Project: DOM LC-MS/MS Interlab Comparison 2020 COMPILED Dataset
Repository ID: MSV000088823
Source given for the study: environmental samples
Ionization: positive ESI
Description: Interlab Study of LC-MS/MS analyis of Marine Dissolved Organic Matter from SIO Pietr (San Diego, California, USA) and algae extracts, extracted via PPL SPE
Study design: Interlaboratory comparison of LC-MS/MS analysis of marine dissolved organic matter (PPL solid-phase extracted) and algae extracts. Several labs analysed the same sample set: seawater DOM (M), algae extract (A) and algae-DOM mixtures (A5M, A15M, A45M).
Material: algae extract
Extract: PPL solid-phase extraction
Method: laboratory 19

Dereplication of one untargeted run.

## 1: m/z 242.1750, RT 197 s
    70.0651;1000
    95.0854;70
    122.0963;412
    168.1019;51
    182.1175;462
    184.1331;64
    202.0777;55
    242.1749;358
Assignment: Likely formula C13H23NO3 ([M+H]+, ion C13H24NO3+). Confidence 0.85.
Peak formulas, by exact mass: m/z 70.0651 C4H8N+; m/z 95.0854 C7H11+; m/z 122.0963 C8H12N+; m/z 168.1019 C9H14NO2+ loss of C4H10O; m/z 182.1175 C10H16NO2+ loss of C3H8O; m/z 184.1331 C10H18NO2+ loss of C3H6O; m/z 242.1749 precursor

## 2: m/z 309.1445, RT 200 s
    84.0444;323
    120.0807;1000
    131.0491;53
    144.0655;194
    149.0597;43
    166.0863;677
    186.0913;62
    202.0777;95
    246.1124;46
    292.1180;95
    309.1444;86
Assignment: Likely formula C15H20N2O5 ([M+H]+, ion C15H21N2O5+). Class: Carboxylic acids and derivatives. Confidence 0.99.
Peak formulas, by exact mass: m/z 84.0444 C4H6NO+; m/z 120.0807 C8H10N+; m/z 131.0491 C9H7O+; m/z 144.0655 C6H10NO3+; m/z 149.0597 C9H9O2+; m/z 166.0863 C9H12NO2+; m/z 186.0913 C12H12NO+; m/z 246.1124 C14H16NO3+ loss of CH5NO2; m/z 292.1180 C15H18NO5+ loss of NH3; m/z 309.1444 precursor
Structure candidates for C15H20N2O5 [M+H]+, most likely first: COC(=O)C(N)CCC(=O)NC(Cc1ccccc1)C(=O)O (in silico), p=0.16; something else, p=0.84

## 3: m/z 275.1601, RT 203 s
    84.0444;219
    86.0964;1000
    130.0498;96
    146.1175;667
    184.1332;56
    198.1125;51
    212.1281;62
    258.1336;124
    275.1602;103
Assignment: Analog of gamma-Glutamylleucine (CC(C)CC(N=C(O)CCC(N)C(=O)O)C(=O)O); mass difference +14.0157, +CH2. Ion C12H23N2O5+, neutral C12H22N2O5. Likely change: one more CH2 (methylated form or homolog).
Peak formulas, by exact mass: m/z 84.0444 C4H6NO+; m/z 86.0964 C5H12N+; m/z 130.0498 C5H8NO3+; m/z 146.1175 C7H16NO2+; m/z 184.1332 C10H18NO2+ loss of C2H5NO3; m/z 198.1125 C10H16NO3+ loss of C2H7NO2; m/z 212.1281 C11H18NO3+ loss of CH5NO2; m/z 258.1336 C12H20NO5+ loss of NH3; m/z 275.1602 precursor

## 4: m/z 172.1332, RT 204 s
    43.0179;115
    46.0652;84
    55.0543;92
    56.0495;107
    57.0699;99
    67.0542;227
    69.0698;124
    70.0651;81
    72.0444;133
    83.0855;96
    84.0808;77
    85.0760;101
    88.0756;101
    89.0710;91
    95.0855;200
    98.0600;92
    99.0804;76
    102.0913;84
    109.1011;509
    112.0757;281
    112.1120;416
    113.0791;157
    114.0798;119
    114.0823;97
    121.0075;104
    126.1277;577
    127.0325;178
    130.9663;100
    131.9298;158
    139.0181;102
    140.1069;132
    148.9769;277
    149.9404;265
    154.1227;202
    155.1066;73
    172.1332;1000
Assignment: Composition C9H18NO2+; not identified further. Confidence 0.99.
Peak formulas, by exact mass: m/z 43.0179 C2H3O+; m/z 46.0652 C2H8N+; m/z 55.0543 C4H7+; m/z 56.0495 C3H6N+; m/z 57.0699 C4H9+; m/z 67.0542 C5H7+; m/z 69.0698 C5H9+; m/z 70.0651 C4H8N+; m/z 72.0444 C3H6NO+; m/z 83.0855 C6H11+ loss of C3H7NO2; m/z 84.0808 C5H10N+ loss of C4H8O2; m/z 88.0756 C4H10NO+ loss of C5H8O; m/z 95.0855 C7H11+ loss of C2H7NO2; m/z 98.0600 C5H8NO+ loss of C4H10O; m/z 99.0804 C6H11O+ loss of C3H7NO; m/z 102.0913 C5H12NO+ loss of C4H6O; m/z 109.1011 C8H13+ loss of CH5NO2; m/z 112.0757 C6H10NO+ loss of C3H8O; m/z 112.1120 C7H14N+ loss of C2H4O2; m/z 126.1277 C8H16N+ loss of CH2O2; m/z 140.1069 C8H14NO+ loss of CH4O; m/z 154.1227 C9H16NO+ loss of H2O; m/z 155.1066 C9H15O2+ loss of NH3; m/z 172.1332 precursor

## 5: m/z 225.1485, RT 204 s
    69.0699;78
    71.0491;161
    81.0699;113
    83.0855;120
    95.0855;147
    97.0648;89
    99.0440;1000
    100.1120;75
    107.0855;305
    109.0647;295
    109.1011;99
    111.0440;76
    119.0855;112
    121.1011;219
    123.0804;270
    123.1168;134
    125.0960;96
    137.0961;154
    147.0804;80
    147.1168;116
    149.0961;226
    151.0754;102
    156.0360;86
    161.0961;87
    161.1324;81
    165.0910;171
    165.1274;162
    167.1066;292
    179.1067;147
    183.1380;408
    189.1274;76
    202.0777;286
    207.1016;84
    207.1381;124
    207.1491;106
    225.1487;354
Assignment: Composition C13H21O3+; not identified further. Confidence 1.00.
Peak formulas, by exact mass: m/z 69.0699 C5H9+; m/z 71.0491 C4H7O+; m/z 81.0699 C6H9+; m/z 83.0855 C6H11+; m/z 95.0855 C7H11+; m/z 97.0648 C6H9O+; m/z 99.0440 C5H7O2+; m/z 107.0855 C8H11+; m/z 109.0647 C7H9O+; m/z 109.1011 C8H13+; m/z 111.0440 C6H7O2+; m/z 119.0855 C9H11+; m/z 147.0804 C10H11O+ loss of C3H10O2; m/z 147.1168 C11H15+ loss of C2H6O3; m/z 149.0961 C10H13O+ loss of C3H8O2; m/z 151.0754 C9H11O2+ loss of C4H10O; m/z 161.0961 C11H13O+ loss of C2H8O2; m/z 161.1324 C12H17+ loss of CH2O2 + H2O; m/z 165.0910 C10H13O2+ loss of C3H8O; m/z 165.1274 C11H17O+ loss of C2H4O2; m/z 167.1066 C10H15O2+ loss of C3H6O; m/z 179.1067 C11H15O2+ loss of C2H6O; m/z 183.1380 C11H19O2+ loss of C2H2O; m/z 189.1274 C13H17O+ loss of 2 H2O; m/z 207.1381 C13H19O2+ loss of H2O; m/z 225.1487 precursor

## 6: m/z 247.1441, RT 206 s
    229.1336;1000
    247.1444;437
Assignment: Composition C14H19N2O2+; not identified further. Confidence 1.00.
Peak formulas, by exact mass: m/z 229.1336 C14H17N2O+ loss of H2O; m/z 247.1444 precursor

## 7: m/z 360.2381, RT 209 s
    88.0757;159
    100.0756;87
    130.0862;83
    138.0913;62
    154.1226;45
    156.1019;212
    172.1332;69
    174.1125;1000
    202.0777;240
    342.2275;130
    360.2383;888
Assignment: Likely formula C18H33NO6 ([M+H]+, ion C18H34NO6+). Confidence 0.84.
Peak formulas, by exact mass: m/z 88.0757 C4H10NO+; m/z 100.0756 C5H10NO+; m/z 130.0862 C6H12NO2+; m/z 138.0913 C8H12NO+; m/z 154.1226 C9H16NO+; m/z 156.1019 C8H14NO2+; m/z 172.1332 C9H18NO2+; m/z 174.1125 C8H16NO3+; m/z 342.2275 C18H32NO5+ loss of H2O; m/z 360.2383 precursor

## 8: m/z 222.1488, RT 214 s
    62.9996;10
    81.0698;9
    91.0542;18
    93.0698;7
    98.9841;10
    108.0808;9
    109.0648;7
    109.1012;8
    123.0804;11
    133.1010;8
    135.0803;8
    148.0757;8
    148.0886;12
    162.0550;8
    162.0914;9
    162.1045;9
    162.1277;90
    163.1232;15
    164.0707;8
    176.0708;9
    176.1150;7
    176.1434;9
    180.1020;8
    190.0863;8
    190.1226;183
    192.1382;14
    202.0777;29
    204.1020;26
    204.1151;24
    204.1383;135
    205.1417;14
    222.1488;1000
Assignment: Best ion formula, uncertain: C13H20NO2+. Confidence 0.77.
Peak formulas, by exact mass: m/z 81.0698 C6H9+; m/z 91.0542 C7H7+; m/z 93.0698 C7H9+; m/z 108.0808 C7H10N+; m/z 109.0648 C7H9O+; m/z 109.1012 C8H13+; m/z 133.1010 C10H13+ loss of C3H7NO2; m/z 135.0803 C9H11O+ loss of C4H9NO; m/z 148.0757 C9H10NO+ loss of C4H10O; m/z 162.0914 C10H12NO+ loss of C3H8O; m/z 162.1277 C11H16N+ loss of C2H4O2; m/z 164.0707 C9H10NO2+ loss of C4H10; m/z 176.1434 C12H18N+ loss of CH2O2; m/z 180.1020 C10H14NO2+ loss of C3H6; m/z 190.1226 C12H16NO+ loss of CH4O; m/z 192.1382 C12H18NO+ loss of CH2O; m/z 204.1151 C13H16O2+•; m/z 204.1383 C13H18NO+ loss of H2O; m/z 222.1488 precursor
